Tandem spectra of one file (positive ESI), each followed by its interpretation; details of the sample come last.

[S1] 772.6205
{"msms": [[184.0730,100,"C5H15NO4P+"],[185.0752,25],[628.5308,12],[281.1018,9],[293.2114,9,"C18H29O3+"],[291.2328,9,"C19H31O2+"],[629.5474,9,"C41H73O4+ (loss of C3H14NO3P)"],[337.2708,8],[87.9123,8],[291.1948,8,"C18H27O3+"],[769.6516,8],[522.5935,7,"C36H76N+"],[320.0188,7],[710.5220,7],[633.5831,7,"C41H77O4+ (loss of C3H10NO3P)"],[285.0145,7],[302.1579,7],[337.1978,7]]}
Which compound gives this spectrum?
Level 3: PC O-36:2 | C44H86NO7P | [M+H]+. It comes off at 9.9 min.

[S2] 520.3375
{"msms": [[184.0746,100,"C12H10NO+"],[104.1054,16],[149.0253,11],[125.0019,10],[132.9930,10],[109.0993,9],[113.0650,9],[387.0454,9],[502.3264,9,"C26H49NO6P+ (loss of H2O)"],[167.9965,9],[402.1121,9],[340.2416,9],[341.1625,9],[98.9811,8],[119.0844,8,"C9H11+"],[476.5565,8],[175.0326,8],[337.2729,8,"C21H37O3+ (loss of C5H14NO4P)"]]}
Identity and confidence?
Fragments are those of a lysophosphatidylcholine. Mass fits LPC 18:2, C26H50NO7P, as [M+H]+. It comes off at 5.9 min.

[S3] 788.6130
{"msms": [[184.0723,100,"C5H15NO4P+"],[770.6730,19],[788.6248,19,"precursor"],[769.6708,10],[185.0802,10,"C9H13O4+"],[786.6033,9],[785.5593,8],[183.0485,8],[772.6717,8],[173.0867,7],[210.9931,6],[605.4435,6],[267.0905,6],[250.0781,6],[341.2983,6],[109.0993,6],[602.5223,6],[747.5057,6]]}
What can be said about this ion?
[M+H]+ of PC 36:1, C44H86NO8P (rule-based lipid annotation). Only the total of carbons and double bonds is known. It comes off at 10.6 min.

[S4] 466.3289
{"msms": [[294.3156,100,"C20H40N+ (loss of C3H9O6P)"],[295.3168,22],[142.0282,21],[312.3303,20],[294.3537,19],[130.0931,10],[140.0694,10,"C7H10NO2+"],[322.2487,10,"C16H37NO3P+ (loss of C7H12O3)"],[291.2261,9],[355.2156,9],[137.9835,9],[327.2313,9,"C15H36O5P+ (loss of C8H13NO)"],[122.0703,8],[175.1536,8],[191.1725,8],[200.2399,8],[463.3581,8],[129.1042,8]]}
Identity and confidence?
Ion formula C23H49NO6P+; adduct and structure open. It comes off at 7.0 min.

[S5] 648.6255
{"msms": [[264.2703,100],[282.2779,36,"C18H36NO+"],[282.3120,24],[252.2657,24],[265.2700,23],[143.0812,22],[144.1066,22],[646.6227,14],[159.8783,12],[482.5289,12,"C32H68NO+ (loss of C10H14O2)"],[648.6180,12],[254.9328,12],[163.0988,11,"C10H13NO+•"],[379.4223,11],[293.3124,10],[420.8847,10],[301.2997,10],[145.1273,10]]}
Identity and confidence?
[M+H]+ of Cer 18:1;O2/24:1, C42H81NO3 (rule-based lipid annotation). Double-bond positions are not determined. It comes off at 12.7 min.

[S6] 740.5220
{"msms": [[184.0734,100,"C5H15NO4P+"],[599.5024,32,"C39H67O4+ (loss of C2H8NO4P)"],[603.5316,19,"C39H71O4+ (loss of C2H4NO4P)"],[683.4946,17],[680.4926,17],[330.2764,14],[601.5099,13],[362.2968,11],[313.2711,10],[600.5085,10],[219.1747,10,"C15H23O+"],[186.0778,9],[175.1697,9,"C10H23O2+"],[128.1486,9],[134.0842,9],[537.2144,9],[551.0922,9],[315.2933,8]]}
What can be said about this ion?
Best ion formula, uncertain: C41H75NO8P+. It comes off at 9.3 min.

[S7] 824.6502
{"msms": [[184.0714,100],[822.6384,38],[824.6570,19,"precursor"],[808.6539,16],[766.5760,16,"C44H81NO7P+ (loss of C4H10)"],[186.0919,14,"C12H12NO+"],[440.3488,14],[544.3970,14],[551.5053,13],[554.3579,13,"C30H53NO6P+"],[185.0712,13],[633.7485,13],[461.3151,12],[809.6573,12],[183.8778,12],[377.3191,12],[438.2782,11],[290.0773,11,"C11H17NO6P+"]]}
Which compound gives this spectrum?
Level 3: PC O-40:4 | C48H90NO7P | [M+H]+. It comes off at 8.5 min.

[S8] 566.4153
{"msms": [[425.3956,100,"C27H53O3+ (loss of C2H8NO4P)"],[426.3985,46],[216.0583,20],[395.7552,19],[270.3146,17,"C18H40N+"],[113.1312,15],[285.3045,15],[285.2809,14],[378.3914,13],[199.1497,13],[341.3125,12],[99.0877,12],[369.3835,12],[468.4199,12],[564.4742,12],[155.0116,11],[237.1232,11,"C10H22O4P+"],[138.1373,11]]}
Annotation?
Level 3: LPE 24:0 | C29H60NO7P | [M+H]+. It comes off at 9.1 min.

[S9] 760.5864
{"msms": [[184.0735,100,"C5H15NO4P+"],[494.5641,49,"C34H72N+"],[313.2734,35,"C19H37O3+"],[495.5688,31],[689.6252,20],[314.2766,17],[641.5024,16,"C41H70O3P+ (loss of CH13NO5)"],[688.6188,13],[699.5934,12],[151.1369,10],[142.9545,10],[242.2542,10],[396.1127,9],[443.4503,9],[135.0921,8],[166.1009,8],[494.5060,8],[642.5123,8]]}
Annotation?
Lipid: PC 34:1 (C42H82NO8P, [M+H]+). It comes off at 11.9 min.

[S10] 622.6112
{"msms": [[264.2670,100,"C18H34N+"],[265.2724,28],[252.2626,22],[282.2254,21],[540.0089,18],[522.5933,17,"C36H76N+ (loss of C4H4O3)"],[143.0821,17],[253.2783,16],[619.6027,16],[97.1012,15,"C7H13+"],[111.1139,15],[123.1198,14],[292.3017,14],[355.3571,14,"C23H47O2+"],[379.3287,13],[510.2032,13],[149.0225,13],[282.2783,13,"C18H36NO+"]]}
Which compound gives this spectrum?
[M+H]+ of Cer 18:1;O2/22:0, C40H79NO3 (rule-based lipid annotation). It comes off at 9.5 min.

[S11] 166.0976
{"msms": [[124.0868,100,"C6H10N3+ (loss of C2H2O)"],[107.0601,20,"C6H7N2+ (loss of C2H5NO)"],[125.0881,11],[166.0956,5,"precursor"],[97.0761,5,"C5H9N2+ (loss of C3H3NO)"],[96.0702,4],[103.9585,4],[120.0844,4],[123.0787,4],[122.0682,3],[125.9930,2]]}
What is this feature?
Likely formula C8H11N3O ([M+H]+, ion C8H12N3O+). It comes off at 10.5 min.

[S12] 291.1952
{"msms": [[249.1846,100,"C16H25O2+ (loss of C2H2O)"],[233.1541,54,"C15H21O2+ (loss of C3H6O)"],[250.1899,24],[234.1548,13],[203.1058,10,"C13H15O2+ (loss of C5H12O)"],[159.0800,10,"C11H11O+ (loss of C7H16O2)"],[161.0945,9],[78.1028,9],[192.0100,8],[109.9543,8],[233.0336,8],[101.8874,7],[191.1009,7],[217.1581,7,"C15H21O+ (loss of C3H6O2)"],[97.9868,6],[204.1079,6],[207.1160,6,"C16H15+ (loss of C2H12O3)"],[249.2521,6]]}
What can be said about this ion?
Ion formula C18H27O3+; adduct and structure open. It comes off at 6.0 min.

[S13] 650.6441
{"msms": [[264.2675,100,"C18H34N+"],[282.2774,20,"C18H36NO+"],[252.2682,17,"C17H34N+"],[265.2720,16],[266.2785,9],[292.2999,7,"C20H38N+"],[283.2812,7],[368.3951,5],[648.5478,5],[211.2103,4],[522.5870,3],[614.6140,3],[124.0994,3],[284.2892,3],[647.6321,3],[269.2474,3],[632.6302,3],[510.1250,3]]}
What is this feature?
Lipid: Cer 18:1;O2/24:0 (C42H83NO3, [M+H]+). Double-bond positions are not determined. It comes off at 11.2 min.

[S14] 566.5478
{"msms": [[264.2670,100,"C18H34N+"],[265.2718,32],[282.2790,30,"C18H36NO+"],[252.2674,15,"C17H34N+"],[292.2985,7,"C20H38N+"],[283.2769,6],[300.2852,5],[236.2351,5],[310.3072,4],[506.5644,4],[312.3215,4],[284.2945,4],[282.3176,4],[311.2921,4],[563.5347,4],[308.2954,4],[520.5897,3],[508.5346,3]]}
What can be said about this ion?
Head-group and chain ions give ceramide: Cer 18:1;O2/18:0, C36H71NO3, [M+H]+. It comes off at 12.1 min.

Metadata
Source given for the study: Pseudomonas aeruginosa group
MS platform: maXis
Study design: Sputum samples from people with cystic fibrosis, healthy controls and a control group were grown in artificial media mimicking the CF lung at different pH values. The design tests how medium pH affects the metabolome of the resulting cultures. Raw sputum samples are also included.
Health: cystic fibrosis
Material: sputum culture in artificial CF medium
Setting: pH 7.5
Title: WinCF pH Experiments
Keywords: cystic fibrosis
